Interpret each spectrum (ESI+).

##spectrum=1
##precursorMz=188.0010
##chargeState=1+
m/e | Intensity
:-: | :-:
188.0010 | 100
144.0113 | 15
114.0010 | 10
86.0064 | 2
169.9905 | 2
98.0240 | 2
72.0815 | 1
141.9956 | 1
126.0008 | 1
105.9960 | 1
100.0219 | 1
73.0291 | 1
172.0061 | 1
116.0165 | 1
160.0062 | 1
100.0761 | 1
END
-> The ion is C6H6NO4S+. Estimated probability 0.97. It comes off at 627 s. Energy setting: 30.
Peak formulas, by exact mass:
  73.0291 = C3H5O2+
  86.0064 = C3H4NS+
  98.0240 = C4H4NO2+
  100.0219 = C4H6NS+
  105.9960 = C2H4NO2S+
  114.0010 = C4H4NOS+
  116.0165 = C4H6NOS+
  126.0008 = C5H4NOS+
  141.9956 = C5H4NO2S+
  144.0113 = C5H6NO2S+
  169.9905 = C6H4NO3S+
  188.0010 = C6H6NO4S+ (precursor)

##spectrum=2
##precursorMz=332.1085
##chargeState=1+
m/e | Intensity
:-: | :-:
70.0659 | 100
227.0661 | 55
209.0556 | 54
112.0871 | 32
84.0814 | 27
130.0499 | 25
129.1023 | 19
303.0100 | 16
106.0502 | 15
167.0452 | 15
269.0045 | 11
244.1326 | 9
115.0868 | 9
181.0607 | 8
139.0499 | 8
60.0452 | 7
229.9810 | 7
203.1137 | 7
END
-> Tentative composition C12H18N3O8+. Estimated probability 0.60. It comes off at 628 s. Energy setting: 30.
Peak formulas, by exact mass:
  60.0452 = C2H6NO+
  70.0659 = C4H8N+
  84.0814 = C5H10N+
  106.0502 = C3H8NO3+
  112.0871 = C5H10N3+
  115.0868 = C5H11N2O+
  129.1023 = C6H13N2O+
  130.0499 = C5H8NO3+
  139.0499 = C6H7N2O2+
  167.0452 = C7H7N2O3+
  181.0607 = C8H9N2O3+
  209.0556 = C9H9N2O4+
  227.0661 = C9H11N2O5+

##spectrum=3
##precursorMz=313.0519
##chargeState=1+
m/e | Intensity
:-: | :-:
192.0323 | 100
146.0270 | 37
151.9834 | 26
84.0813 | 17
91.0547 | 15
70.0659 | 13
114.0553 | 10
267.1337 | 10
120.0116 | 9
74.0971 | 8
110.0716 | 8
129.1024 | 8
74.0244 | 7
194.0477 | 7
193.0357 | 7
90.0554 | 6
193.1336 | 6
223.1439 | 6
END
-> Level 3: C9H16N2O6S2 | [M+H]+ | CC(NC(CSSCC(N)C(=O)O)C(=O)O)C(=O)O or isomer. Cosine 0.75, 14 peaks. It comes off at 631 s. Energy setting: 30.
Peak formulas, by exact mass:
  74.0244 = C2H4NO2+
  90.0554 = C3H8NO2+
  114.0553 = C5H8NO2+
  120.0116 = C3H6NO2S+
  146.0270 = C5H8NO2S+
  151.9834 = C3H6NO2S2+
  192.0323 = C6H10NO4S+
  194.0477 = C6H12NO4S+

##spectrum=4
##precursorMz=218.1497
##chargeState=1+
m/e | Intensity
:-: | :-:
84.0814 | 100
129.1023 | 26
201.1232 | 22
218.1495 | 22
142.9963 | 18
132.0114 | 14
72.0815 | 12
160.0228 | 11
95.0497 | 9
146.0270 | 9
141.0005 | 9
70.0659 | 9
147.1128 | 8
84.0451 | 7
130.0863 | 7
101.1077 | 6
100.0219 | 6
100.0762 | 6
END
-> The ion is C9H20N3O3+. Estimated probability 1.00. It comes off at 633 s. Energy setting: 30.
Peak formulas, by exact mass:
  70.0659 = C4H8N+
  72.0815 = C4H10N+
  84.0451 = C4H6NO+
  84.0814 = C5H10N+
  95.0497 = C6H7O+
  100.0762 = C5H10NO+
  101.1077 = C5H13N2+
  129.1023 = C6H13N2O+
  130.0863 = C6H12NO2+
  147.1128 = C6H15N2O2+
  201.1232 = C9H17N2O3+
  218.1495 = C9H20N3O3+ (precursor)

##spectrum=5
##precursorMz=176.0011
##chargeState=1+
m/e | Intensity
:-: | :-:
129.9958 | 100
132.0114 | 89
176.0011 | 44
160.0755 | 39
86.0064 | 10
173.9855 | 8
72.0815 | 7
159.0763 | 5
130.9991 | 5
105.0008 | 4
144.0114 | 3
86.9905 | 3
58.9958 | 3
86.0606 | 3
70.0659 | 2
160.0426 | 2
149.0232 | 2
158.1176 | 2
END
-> Likely formula C5H5NO4S ([M+H]+, ion C5H6NO4S+). Estimated probability 0.95. It comes off at 633 s. Energy setting: 30.
Ranked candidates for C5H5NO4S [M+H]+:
  30% 4,5-dihydro-1,3-thiazole-2,4-dicarboxylic acid, O=C(O)C1=NC(C(=O)O)CS1
  70% not listed
Peak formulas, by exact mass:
  86.0064 = C3H4NS+
  105.0008 = C3H5O2S+
  129.9958 = C4H4NO2S+
  132.0114 = C4H6NO2S+
  176.0011 = C5H6NO4S+ (precursor)

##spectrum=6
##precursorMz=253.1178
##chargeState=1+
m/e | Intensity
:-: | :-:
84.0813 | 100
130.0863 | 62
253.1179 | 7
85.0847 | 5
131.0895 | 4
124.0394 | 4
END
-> The ion is C12H17N2O4+. Likely class: Carboxylic acids and derivatives. Estimated probability 0.97. It comes off at 634 s. Energy setting: 30.
Ranked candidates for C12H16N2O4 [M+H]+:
  17% NC(CCCC[n+]1cccc(C(=O)[O-])c1)C(=O)O (in silico)
  4% NC(CCCCNC1=CC(=O)C(=O)C=C1)C(=O)O (in silico)
  79% not listed
Peak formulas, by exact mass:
  84.0813 = C5H10N+
  124.0394 = C6H6NO2+
  130.0863 = C6H12NO2+
  253.1179 = C12H17N2O4+ (precursor)

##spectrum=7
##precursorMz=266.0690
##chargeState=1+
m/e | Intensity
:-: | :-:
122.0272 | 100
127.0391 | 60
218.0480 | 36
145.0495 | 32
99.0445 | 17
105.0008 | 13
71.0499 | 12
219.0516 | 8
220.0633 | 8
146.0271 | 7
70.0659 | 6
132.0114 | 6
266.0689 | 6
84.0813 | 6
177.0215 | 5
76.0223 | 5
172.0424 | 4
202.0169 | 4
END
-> Likely formula C9H15NO6S ([M+H]+, ion C9H16NO6S+). Likely class: Carboxylic acids and derivatives. Estimated probability 0.98. It comes off at 636 s. Energy setting: 30.
Peak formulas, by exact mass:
  70.0659 = C4H8N+
  71.0499 = C4H7O+
  76.0223 = C2H6NS+
  84.0813 = C5H10N+
  99.0445 = C5H7O2+
  105.0008 = C3H5O2S+
  122.0272 = C3H8NO2S+
  127.0391 = C6H7O3+
  132.0114 = C4H6NO2S+
  145.0495 = C6H9O4+
  146.0271 = C5H8NO2S+
  172.0424 = C7H10NO2S+
  177.0215 = C6H9O4S+
  202.0169 = C7H8NO4S+
  218.0480 = C8H12NO4S+
  220.0633 = C8H14NO4S+
  266.0689 = C9H16NO6S+ (precursor)

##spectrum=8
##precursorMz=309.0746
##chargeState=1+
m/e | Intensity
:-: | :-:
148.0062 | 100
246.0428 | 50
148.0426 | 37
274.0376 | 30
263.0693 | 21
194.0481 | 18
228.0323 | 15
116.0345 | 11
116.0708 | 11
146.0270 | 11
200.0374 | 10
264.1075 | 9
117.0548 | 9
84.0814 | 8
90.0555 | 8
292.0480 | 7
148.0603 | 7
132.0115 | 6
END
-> Likely formula C10H16N2O7S ([M+H]+, ion C10H17N2O7S+). Estimated probability 0.98. It comes off at 638 s. Energy setting: 30.
Peak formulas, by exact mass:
  84.0814 = C5H10N+
  90.0555 = C3H8NO2+
  116.0345 = C4H6NO3+
  116.0708 = C5H10NO2+
  117.0548 = C5H9O3+
  132.0115 = C4H6NO2S+
  146.0270 = C5H8NO2S+
  148.0062 = C4H6NO3S+
  148.0426 = C5H10NO2S+
  148.0603 = C5H10NO4+
  194.0481 = C6H12NO4S+
  200.0374 = C8H10NO3S+
  228.0323 = C9H10NO4S+
  246.0428 = C9H12NO5S+
  263.0693 = C9H15N2O5S+
  274.0376 = C10H12NO6S+
  292.0480 = C10H14NO7S+

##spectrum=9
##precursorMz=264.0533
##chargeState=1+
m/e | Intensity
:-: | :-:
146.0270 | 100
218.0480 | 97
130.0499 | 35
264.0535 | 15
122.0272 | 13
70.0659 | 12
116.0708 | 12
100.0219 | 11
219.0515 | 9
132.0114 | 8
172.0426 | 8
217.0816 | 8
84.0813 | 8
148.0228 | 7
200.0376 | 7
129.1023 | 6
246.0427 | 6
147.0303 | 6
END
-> Tentative composition C9H14NO6S+. Estimated probability 0.81. It comes off at 638 s. Energy setting: 30.
Ranked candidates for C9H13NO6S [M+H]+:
  29% NAc-OCPC, CC(=O)NC(CSCCC(=O)C(=O)O)C(=O)O
  71% not listed
Peak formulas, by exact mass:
  70.0659 = C4H8N+
  84.0813 = C5H10N+
  100.0219 = C4H6NS+
  116.0708 = C5H10NO2+
  122.0272 = C3H8NO2S+
  130.0499 = C5H8NO3+
  132.0114 = C4H6NO2S+
  146.0270 = C5H8NO2S+
  172.0426 = C7H10NO2S+
  200.0376 = C8H10NO3S+
  218.0480 = C8H12NO4S+
  246.0427 = C9H12NO5S+
  264.0535 = C9H14NO6S+ (precursor)

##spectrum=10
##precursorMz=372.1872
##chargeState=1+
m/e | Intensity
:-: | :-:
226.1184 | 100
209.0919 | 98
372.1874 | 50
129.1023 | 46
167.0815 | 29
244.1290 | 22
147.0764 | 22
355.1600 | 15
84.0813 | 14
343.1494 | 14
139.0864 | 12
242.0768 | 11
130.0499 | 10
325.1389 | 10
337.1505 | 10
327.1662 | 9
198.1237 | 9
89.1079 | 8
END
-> The ion is C15H26N5O6+. Estimated probability 0.91. It comes off at 639 s. Energy setting: 30.
Peak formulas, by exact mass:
  84.0813 = C5H10N+
  89.1079 = C4H13N2+
  129.1023 = C6H13N2O+
  130.0499 = C5H8NO3+
  139.0864 = C7H11N2O+
  147.0764 = C5H11N2O3+
  167.0815 = C8H11N2O2+
  198.1237 = C9H16N3O2+
  209.0919 = C10H13N2O3+
  226.1184 = C10H16N3O3+
  242.0768 = C9H12N3O5+
  244.1290 = C10H18N3O4+
  327.1662 = C14H23N4O5+
  337.1505 = C15H21N4O5+
  343.1494 = C13H21N5O6+•
  372.1874 = C15H26N5O6+ (precursor)

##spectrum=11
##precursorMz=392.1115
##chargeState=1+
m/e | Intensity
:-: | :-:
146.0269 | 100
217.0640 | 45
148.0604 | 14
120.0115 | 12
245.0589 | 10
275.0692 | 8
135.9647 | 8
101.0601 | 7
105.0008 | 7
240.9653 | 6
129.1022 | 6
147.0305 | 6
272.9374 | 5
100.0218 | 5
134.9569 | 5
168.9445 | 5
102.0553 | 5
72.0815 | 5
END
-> Likely formula C14H21N3O8S ([M+H]+, ion C14H22N3O8S+). Estimated probability 0.90. It comes off at 639 s. Energy setting: 30.
Peak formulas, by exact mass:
  72.0815 = C4H10N+
  100.0218 = C4H6NS+
  101.0601 = C5H9O2+
  102.0553 = C4H8NO2+
  105.0008 = C3H5O2S+
  120.0115 = C3H6NO2S+
  129.1022 = C6H13N2O+
  146.0269 = C5H8NO2S+
  148.0604 = C5H10NO4+
  168.9445 = C2HO7S+
  217.0640 = C8H13N2O3S+
  245.0589 = C9H13N2O4S+
  275.0692 = C10H15N2O5S+

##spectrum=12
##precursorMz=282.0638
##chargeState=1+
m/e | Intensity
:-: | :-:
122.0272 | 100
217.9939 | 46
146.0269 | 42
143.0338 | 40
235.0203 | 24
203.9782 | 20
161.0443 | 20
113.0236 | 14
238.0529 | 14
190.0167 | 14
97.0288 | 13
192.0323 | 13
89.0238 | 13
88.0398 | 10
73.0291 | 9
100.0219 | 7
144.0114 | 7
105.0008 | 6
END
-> Likely formula C9H15NO7S ([M+H]+, ion C9H16NO7S+). Estimated probability 0.95. It comes off at 640 s. Energy setting: 30.
Peak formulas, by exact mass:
  73.0291 = C3H5O2+
  88.0398 = C3H6NO2+
  89.0238 = C3H5O3+
  97.0288 = C5H5O2+
  100.0219 = C4H6NS+
  105.0008 = C3H5O2S+
  113.0236 = C5H5O3+
  122.0272 = C3H8NO2S+
  143.0338 = C6H7O4+
  144.0114 = C5H6NO2S+
  146.0269 = C5H8NO2S+
  161.0443 = C6H9O5+
  190.0167 = C6H8NO4S+
  192.0323 = C6H10NO4S+

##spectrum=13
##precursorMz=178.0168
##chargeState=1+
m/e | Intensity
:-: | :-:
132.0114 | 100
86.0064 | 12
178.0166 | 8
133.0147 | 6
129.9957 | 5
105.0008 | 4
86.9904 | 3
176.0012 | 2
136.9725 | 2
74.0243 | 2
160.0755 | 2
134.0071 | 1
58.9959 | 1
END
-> The ion is C5H8NO4S+. Likely class: Carboxylic acids and derivatives. Estimated probability 1.00. It comes off at 644 s. Energy setting: 30.
Peak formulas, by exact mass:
  86.0064 = C3H4NS+
  105.0008 = C3H5O2S+
  129.9957 = C4H4NO2S+
  132.0114 = C4H6NO2S+
  178.0166 = C5H8NO4S+ (precursor)

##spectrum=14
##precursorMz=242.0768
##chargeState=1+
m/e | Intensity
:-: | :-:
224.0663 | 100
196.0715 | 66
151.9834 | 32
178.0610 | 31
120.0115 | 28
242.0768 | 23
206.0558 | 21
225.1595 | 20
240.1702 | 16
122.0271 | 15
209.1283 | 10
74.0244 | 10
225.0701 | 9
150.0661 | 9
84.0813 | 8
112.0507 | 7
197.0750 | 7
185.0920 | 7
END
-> Likely formula C9H11N3O5 ([M+H]+, ion C9H12N3O5+). Estimated probability 0.98. It comes off at 644 s. Energy setting: 30.
Peak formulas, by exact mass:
  74.0244 = C2H4NO2+
  84.0813 = C5H10N+
  112.0507 = C4H6N3O+
  150.0661 = C7H8N3O+
  178.0610 = C8H8N3O2+
  196.0715 = C8H10N3O3+
  206.0558 = C9H8N3O3+
  224.0663 = C9H10N3O4+
  242.0768 = C9H12N3O5+ (precursor)

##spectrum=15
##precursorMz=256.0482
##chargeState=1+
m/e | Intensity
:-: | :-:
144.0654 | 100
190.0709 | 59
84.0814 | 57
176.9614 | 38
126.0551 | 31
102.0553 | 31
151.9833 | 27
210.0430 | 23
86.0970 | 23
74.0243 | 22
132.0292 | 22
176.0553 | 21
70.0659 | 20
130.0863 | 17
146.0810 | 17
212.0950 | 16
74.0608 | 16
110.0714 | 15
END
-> Tentative composition C7H14NO7S+. Estimated probability 0.62. It comes off at 646 s. Energy setting: 30.
Peak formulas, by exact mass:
  70.0659 = C4H8N+
  74.0243 = C2H4NO2+
  74.0608 = C3H8NO+
  84.0814 = C5H10N+
  86.0970 = C5H12N+
  102.0553 = C4H8NO2+
  126.0551 = C6H8NO2+
  130.0863 = C6H12NO2+
  132.0292 = C4H6NO4+
  144.0654 = C6H10NO3+
  146.0810 = C6H12NO3+
  151.9833 = C2H2NO7+
  176.0553 = C6H10NO5+
  190.0709 = C7H12NO5+
  210.0430 = C6H12NO5S+

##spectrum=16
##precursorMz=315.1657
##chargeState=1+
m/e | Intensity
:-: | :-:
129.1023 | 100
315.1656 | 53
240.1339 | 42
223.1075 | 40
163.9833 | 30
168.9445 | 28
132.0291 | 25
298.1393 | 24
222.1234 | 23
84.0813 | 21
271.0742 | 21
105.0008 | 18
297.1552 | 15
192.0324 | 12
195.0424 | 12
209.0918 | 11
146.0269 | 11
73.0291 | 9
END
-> The ion is C13H23N4O5+. Estimated probability 0.95. It comes off at 647 s. Energy setting: 30.
Peak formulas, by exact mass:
  73.0291 = C3H5O2+
  84.0813 = C5H10N+
  129.1023 = C6H13N2O+
  132.0291 = C4H6NO4+
  209.0918 = C10H13N2O3+
  222.1234 = C11H16N3O2+
  223.1075 = C11H15N2O3+
  240.1339 = C11H18N3O3+
  297.1552 = C13H21N4O4+
  298.1393 = C13H20N3O5+
  315.1656 = C13H23N4O5+ (precursor)

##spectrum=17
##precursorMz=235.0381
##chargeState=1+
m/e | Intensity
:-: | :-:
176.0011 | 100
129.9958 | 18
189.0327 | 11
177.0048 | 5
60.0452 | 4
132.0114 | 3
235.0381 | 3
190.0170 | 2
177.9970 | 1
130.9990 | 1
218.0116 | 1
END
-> Likely formula C7H10N2O5S ([M+H]+, ion C7H11N2O5S+). Estimated probability 0.97. It comes off at 648 s. Energy setting: 30.
Peak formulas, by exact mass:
  129.9958 = C4H4NO2S+
  176.0011 = C5H6NO4S+
  189.0327 = C6H9N2O3S+
  235.0381 = C7H11N2O5S+ (precursor)

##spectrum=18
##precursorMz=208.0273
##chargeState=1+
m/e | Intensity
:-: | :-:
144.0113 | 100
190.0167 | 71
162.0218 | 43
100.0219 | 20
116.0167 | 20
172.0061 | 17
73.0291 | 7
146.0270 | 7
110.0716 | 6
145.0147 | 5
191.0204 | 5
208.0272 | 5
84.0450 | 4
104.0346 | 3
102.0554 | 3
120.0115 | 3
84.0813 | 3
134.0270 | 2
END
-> The ion is C6H10NO5S+. Estimated probability 1.00. It comes off at 651 s. Energy setting: 30.
Peak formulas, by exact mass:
  73.0291 = C3H5O2+
  84.0450 = C4H6NO+
  100.0219 = C4H6NS+
  116.0167 = C4H6NOS+
  144.0113 = C5H6NO2S+
  146.0270 = C5H8NO2S+
  162.0218 = C5H8NO3S+
  172.0061 = C6H6NO3S+
  190.0167 = C6H8NO4S+
  208.0272 = C6H10NO5S+ (precursor)

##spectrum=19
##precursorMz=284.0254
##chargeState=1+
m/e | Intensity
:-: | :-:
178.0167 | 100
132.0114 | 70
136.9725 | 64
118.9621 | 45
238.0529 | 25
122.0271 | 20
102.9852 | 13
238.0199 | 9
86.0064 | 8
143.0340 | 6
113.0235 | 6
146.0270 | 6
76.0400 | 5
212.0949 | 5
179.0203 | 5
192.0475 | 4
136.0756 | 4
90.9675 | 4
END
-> Likely formula C8H13NO6S2 ([M+H]+, ion C8H14NO6S2+). Likely class: Carboxylic acids and derivatives. Estimated probability 0.99. It comes off at 651 s. Energy setting: 30.
Ranked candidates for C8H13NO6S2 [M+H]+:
  16% O=C(O)CCSSCC(NCC(=O)O)C(=O)O (in silico)
  84% not listed
Peak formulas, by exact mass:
  76.0400 = C2H6NO2+
  86.0064 = C3H4NS+
  90.9675 = C2H3S2+
  102.9852 = C3H3O2S+
  113.0235 = C5H5O3+
  118.9621 = C3H3OS2+
  122.0271 = C3H8NO2S+
  132.0114 = C4H6NO2S+
  136.0756 = C8H10NO+
  136.9725 = C3H5O2S2+
  143.0340 = C6H7O4+
  146.0270 = C5H8NO2S+
  178.0167 = C5H8NO4S+
  238.0199 = C7H12NO4S2+

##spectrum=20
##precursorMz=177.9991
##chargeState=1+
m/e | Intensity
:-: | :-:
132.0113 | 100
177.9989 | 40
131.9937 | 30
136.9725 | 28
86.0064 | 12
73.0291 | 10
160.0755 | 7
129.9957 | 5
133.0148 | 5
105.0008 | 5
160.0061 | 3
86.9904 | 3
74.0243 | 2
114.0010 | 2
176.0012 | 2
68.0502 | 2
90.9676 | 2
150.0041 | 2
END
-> The ion is C5H8NO2S2+. May be an in-source fragment. Estimated probability 0.92. It comes off at 652 s. Energy setting: 30.
Peak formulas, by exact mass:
  73.0291 = C3H5O2+
  86.0064 = C3H4NS+
  105.0008 = C3H5O2S+
  129.9957 = C4H4NO2S+
  131.9937 = C4H6NS2+
  132.0113 = C4H6NO2S+
  136.9725 = C3H5O2S2+
  177.9989 = C5H8NO2S2+ (precursor)

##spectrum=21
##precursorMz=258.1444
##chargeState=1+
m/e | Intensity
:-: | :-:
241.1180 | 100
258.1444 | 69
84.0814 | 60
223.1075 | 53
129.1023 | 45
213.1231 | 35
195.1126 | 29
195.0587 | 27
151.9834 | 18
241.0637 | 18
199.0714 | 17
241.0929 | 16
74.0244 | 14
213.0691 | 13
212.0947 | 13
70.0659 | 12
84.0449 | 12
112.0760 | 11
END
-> Tentative composition C11H20N3O4+. This ion alone may not settle the call. Estimated probability 0.89. It comes off at 653 s. Energy setting: 30.
Peak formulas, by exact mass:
  70.0659 = C4H8N+
  74.0244 = C2H4NO2+
  84.0449 = C4H6NO+
  84.0814 = C5H10N+
  112.0760 = C6H10NO+
  129.1023 = C6H13N2O+
  195.1126 = C10H15N2O2+
  199.0714 = C8H11N2O4+
  213.1231 = C10H17N2O3+
  223.1075 = C11H15N2O3+
  241.1180 = C11H17N2O4+
  258.1444 = C11H20N3O4+ (precursor)

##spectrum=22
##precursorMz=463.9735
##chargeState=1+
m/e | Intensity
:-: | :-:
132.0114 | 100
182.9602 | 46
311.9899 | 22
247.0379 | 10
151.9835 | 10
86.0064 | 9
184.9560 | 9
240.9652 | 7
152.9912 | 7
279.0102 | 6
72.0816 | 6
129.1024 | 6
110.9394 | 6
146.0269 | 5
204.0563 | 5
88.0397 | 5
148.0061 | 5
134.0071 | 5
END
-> Unassigned. It comes off at 654 s. Energy setting: 30.

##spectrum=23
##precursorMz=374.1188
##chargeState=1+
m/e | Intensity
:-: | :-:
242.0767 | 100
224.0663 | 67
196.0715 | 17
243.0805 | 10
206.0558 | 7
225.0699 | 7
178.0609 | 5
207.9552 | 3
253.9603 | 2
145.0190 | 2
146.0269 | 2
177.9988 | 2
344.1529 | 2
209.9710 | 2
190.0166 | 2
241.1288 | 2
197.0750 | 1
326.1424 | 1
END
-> Likely formula C14H19N3O9 ([M+H]+, ion C14H20N3O9+). Estimated probability 0.98. It comes off at 655 s. Energy setting: 30.
Ranked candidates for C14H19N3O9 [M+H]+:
  18% O=C(O)CCC(Nc1ccn(C2OC(CO)C(O)C2O)c(=O)n1)C(=O)O (in silico)
  82% not listed
Peak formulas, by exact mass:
  178.0609 = C8H8N3O2+
  196.0715 = C8H10N3O3+
  206.0558 = C9H8N3O3+
  224.0663 = C9H10N3O4+
  242.0767 = C9H12N3O5+

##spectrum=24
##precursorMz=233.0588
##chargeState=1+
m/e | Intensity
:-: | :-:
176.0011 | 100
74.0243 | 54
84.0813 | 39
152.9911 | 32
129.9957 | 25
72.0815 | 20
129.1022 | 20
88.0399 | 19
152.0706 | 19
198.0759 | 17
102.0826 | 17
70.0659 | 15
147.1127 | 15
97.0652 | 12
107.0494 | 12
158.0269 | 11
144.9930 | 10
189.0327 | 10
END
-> The ion is C8H13N2O4S+. This ion alone may not settle the call. Estimated probability 0.96. It comes off at 655 s. Energy setting: 30.
Peak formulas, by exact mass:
  70.0659 = C4H8N+
  72.0815 = C4H10N+
  74.0243 = C2H4NO2+
  84.0813 = C5H10N+
  88.0399 = C3H6NO2+
  97.0652 = C6H9O+
  107.0494 = C7H7O+
  129.1022 = C6H13N2O+
  129.9957 = C4H4NO2S+
  152.0706 = C8H10NO2+
  158.0269 = C6H8NO2S+
  176.0011 = C5H6NO4S+
  189.0327 = C6H9N2O3S+

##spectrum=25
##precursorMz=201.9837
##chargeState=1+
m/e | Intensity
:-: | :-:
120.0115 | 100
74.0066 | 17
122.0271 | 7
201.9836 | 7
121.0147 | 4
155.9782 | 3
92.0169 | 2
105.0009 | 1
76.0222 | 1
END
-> Neutral formula C3H7NO5S2 ([M+H]+); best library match Cysteine-S-sulfate, SMILES NC(CSS(=O)(=O)O)C(=O)O. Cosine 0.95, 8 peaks. It comes off at 656 s. Energy setting: 30.
Peak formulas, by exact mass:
  74.0066 = C2H4NS+
  76.0222 = C2H6NS+
  92.0169 = C2H6NOS+
  105.0009 = C3H5O2S+
  120.0115 = C3H6NO2S+
  122.0271 = C3H8NO2S+
  155.9782 = C2H6NO3S2+
  201.9836 = C3H8NO5S2+ (precursor)

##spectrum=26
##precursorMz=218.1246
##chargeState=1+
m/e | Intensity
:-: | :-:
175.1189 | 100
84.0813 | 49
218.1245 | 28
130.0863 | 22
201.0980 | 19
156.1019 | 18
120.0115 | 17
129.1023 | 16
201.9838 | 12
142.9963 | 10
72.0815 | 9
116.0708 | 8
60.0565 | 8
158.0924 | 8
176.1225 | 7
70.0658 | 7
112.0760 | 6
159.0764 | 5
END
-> Likely formula C7H15N5O3 ([M+H]+, ion C7H16N5O3+). Likely class: Carboxylic acids and derivatives. Estimated probability 0.99. It comes off at 660 s. Energy setting: 30.
Peak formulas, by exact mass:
  70.0658 = C4H8N+
  72.0815 = C4H10N+
  84.0813 = C5H10N+
  116.0708 = C5H10NO2+
  129.1023 = C6H13N2O+
  158.0924 = C6H12N3O2+
  159.0764 = C6H11N2O3+
  175.1189 = C6H15N4O2+
  201.0980 = C7H13N4O3+
  218.1245 = C7H16N5O3+ (precursor)

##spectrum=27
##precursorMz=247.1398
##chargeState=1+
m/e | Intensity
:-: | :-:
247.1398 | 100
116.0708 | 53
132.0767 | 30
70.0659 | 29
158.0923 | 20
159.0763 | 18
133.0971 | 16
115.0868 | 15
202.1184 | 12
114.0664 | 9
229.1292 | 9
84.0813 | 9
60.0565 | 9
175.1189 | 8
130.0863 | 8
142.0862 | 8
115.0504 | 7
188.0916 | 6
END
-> The ion is C9H19N4O4+. Estimated probability 1.00. It comes off at 660 s. Energy setting: 30.
Peak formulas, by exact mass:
  70.0659 = C4H8N+
  84.0813 = C5H10N+
  114.0664 = C4H8N3O+
  115.0504 = C4H7N2O2+
  115.0868 = C5H11N2O+
  116.0708 = C5H10NO2+
  130.0863 = C6H12NO2+
  132.0767 = C4H10N3O2+
  133.0971 = C5H13N2O2+
  142.0862 = C7H12NO2+
  158.0923 = C6H12N3O2+
  159.0763 = C6H11N2O3+
  175.1189 = C6H15N4O2+
  188.0916 = C8H14NO4+
  202.1184 = C8H16N3O3+
  229.1292 = C9H17N4O3+
  247.1398 = C9H19N4O4+ (precursor)

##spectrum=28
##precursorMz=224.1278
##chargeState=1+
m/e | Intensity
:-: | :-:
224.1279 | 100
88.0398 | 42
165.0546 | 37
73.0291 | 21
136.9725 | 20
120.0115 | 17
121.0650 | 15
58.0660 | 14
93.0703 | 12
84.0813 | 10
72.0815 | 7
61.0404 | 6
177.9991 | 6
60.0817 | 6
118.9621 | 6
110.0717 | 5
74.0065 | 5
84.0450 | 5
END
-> The ion is C12H18NO3+. Estimated probability 0.91. It comes off at 662 s. Energy setting: 30.
Peak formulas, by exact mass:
  58.0660 = C3H8N+
  60.0817 = C3H10N+
  72.0815 = C4H10N+
  73.0291 = C3H5O2+
  84.0450 = C4H6NO+
  84.0813 = C5H10N+
  88.0398 = C3H6NO2+
  93.0703 = C7H9+
  121.0650 = C8H9O+
  165.0546 = C9H9O3+
  224.1279 = C12H18NO3+ (precursor)

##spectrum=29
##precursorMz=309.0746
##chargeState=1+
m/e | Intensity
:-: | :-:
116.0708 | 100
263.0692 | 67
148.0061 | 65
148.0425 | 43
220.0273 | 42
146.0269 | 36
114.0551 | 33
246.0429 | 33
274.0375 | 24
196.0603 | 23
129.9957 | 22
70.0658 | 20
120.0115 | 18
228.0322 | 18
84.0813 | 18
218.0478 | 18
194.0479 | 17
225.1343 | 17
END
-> Likely formula C10H16N2O7S ([M+H]+, ion C10H17N2O7S+). Likely class: Carboxylic acids and derivatives. Estimated probability 0.94. It comes off at 663 s. Energy setting: 30.
Peak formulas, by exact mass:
  70.0658 = C4H8N+
  84.0813 = C5H10N+
  114.0551 = C5H8NO2+
  116.0708 = C5H10NO2+
  120.0115 = C3H6NO2S+
  129.9957 = C4H4NO2S+
  146.0269 = C5H8NO2S+
  148.0061 = C4H6NO3S+
  148.0425 = C5H10NO2S+
  194.0479 = C6H12NO4S+
  196.0603 = C9H10NO4+
  218.0478 = C8H12NO4S+
  220.0273 = C7H10NO5S+
  228.0322 = C9H10NO4S+
  246.0429 = C9H12NO5S+
  263.0692 = C9H15N2O5S+
  274.0375 = C10H12NO6S+

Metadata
Sample origin: Mus musculus gut microbiota
Instrument: Thermo Q Exactive Orbitrap
Method: HILIC positive mode
Material: culture medium of fecal microbiota
Dose: 4 g/L
Treatment: 13C-cellulose
Time: 24 h
Sample: matrix: Media
Data set: Analysis of metabolites in gut microbioal culture media and microbial cells
